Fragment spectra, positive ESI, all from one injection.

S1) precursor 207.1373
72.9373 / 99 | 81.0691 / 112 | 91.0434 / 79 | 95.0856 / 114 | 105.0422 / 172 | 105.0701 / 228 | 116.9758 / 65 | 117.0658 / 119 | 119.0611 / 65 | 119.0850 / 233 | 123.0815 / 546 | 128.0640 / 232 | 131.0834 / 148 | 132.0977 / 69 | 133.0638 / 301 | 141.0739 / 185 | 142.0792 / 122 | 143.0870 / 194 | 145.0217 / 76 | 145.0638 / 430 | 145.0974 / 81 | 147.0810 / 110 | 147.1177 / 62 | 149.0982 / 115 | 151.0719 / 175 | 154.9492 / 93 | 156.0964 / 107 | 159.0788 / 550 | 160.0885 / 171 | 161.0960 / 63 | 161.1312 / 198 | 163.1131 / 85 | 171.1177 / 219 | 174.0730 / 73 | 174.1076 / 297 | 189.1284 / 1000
The ion is C13H19O2+. (p = 0.99). Eluted at 166 s.
Chance of each structure for C13H18O2 [M+H]+: CC1=CCC2(O1)C(C)=CC(=O)CC2(C)C 0.07; CC1=CC2=CCC(C)(C)C2(O)CC(=O)C1 0.05; C=CC1(O)CCCC2=CC(=O)CCC21C 0.03; none of these 0.85

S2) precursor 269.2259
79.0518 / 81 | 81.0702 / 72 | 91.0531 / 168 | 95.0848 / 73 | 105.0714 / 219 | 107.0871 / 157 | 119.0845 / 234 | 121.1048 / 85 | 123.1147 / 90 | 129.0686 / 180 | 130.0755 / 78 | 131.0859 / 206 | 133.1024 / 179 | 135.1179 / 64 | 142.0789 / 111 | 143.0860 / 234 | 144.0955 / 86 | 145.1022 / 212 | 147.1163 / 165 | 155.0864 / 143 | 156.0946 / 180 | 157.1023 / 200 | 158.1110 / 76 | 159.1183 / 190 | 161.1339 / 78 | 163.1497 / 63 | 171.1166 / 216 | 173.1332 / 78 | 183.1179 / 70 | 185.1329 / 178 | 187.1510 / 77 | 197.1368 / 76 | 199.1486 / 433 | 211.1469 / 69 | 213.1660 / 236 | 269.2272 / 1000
The ion is C20H29+. (p = 0.98). Eluted at 186 s.
Chance of each structure: CC=C(C)C=CC=C(C)C=CC1=C(C)C(O)CCC1(C)C as [M+H-H2O]+ 0.09; cyathadiol, CC(C)C1=C2C3CCC(CO)=CC(O)C3(C)CCC2(C)CC1 as [M+H-2H2O]+ 0.09; none of these 0.82

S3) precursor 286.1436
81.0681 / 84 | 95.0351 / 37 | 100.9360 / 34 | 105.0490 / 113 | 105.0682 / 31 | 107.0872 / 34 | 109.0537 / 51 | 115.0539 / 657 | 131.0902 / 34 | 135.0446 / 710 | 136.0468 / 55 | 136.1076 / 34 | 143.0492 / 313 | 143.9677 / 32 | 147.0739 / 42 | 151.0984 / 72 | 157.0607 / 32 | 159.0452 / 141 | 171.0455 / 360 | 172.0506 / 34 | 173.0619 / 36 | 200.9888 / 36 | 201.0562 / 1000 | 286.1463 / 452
The ion is C17H20NO3+. Likely class: Benzodioxoles. (p = 1.00). Eluted at 207 s.

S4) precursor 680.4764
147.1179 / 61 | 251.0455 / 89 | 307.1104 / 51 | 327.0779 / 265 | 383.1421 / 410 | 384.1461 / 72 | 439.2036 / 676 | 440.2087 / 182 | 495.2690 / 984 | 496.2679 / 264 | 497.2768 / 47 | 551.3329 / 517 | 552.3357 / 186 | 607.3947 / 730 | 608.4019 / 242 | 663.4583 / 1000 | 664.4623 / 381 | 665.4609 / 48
The ion is C42H67NO4P+. (p = 0.94). Eluted at 414 s.

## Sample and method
Acquired on: Maxis II HD Bruker q-TOF
Study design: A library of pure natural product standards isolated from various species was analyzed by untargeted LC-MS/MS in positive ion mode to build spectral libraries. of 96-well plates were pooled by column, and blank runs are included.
Run type: standard
Study: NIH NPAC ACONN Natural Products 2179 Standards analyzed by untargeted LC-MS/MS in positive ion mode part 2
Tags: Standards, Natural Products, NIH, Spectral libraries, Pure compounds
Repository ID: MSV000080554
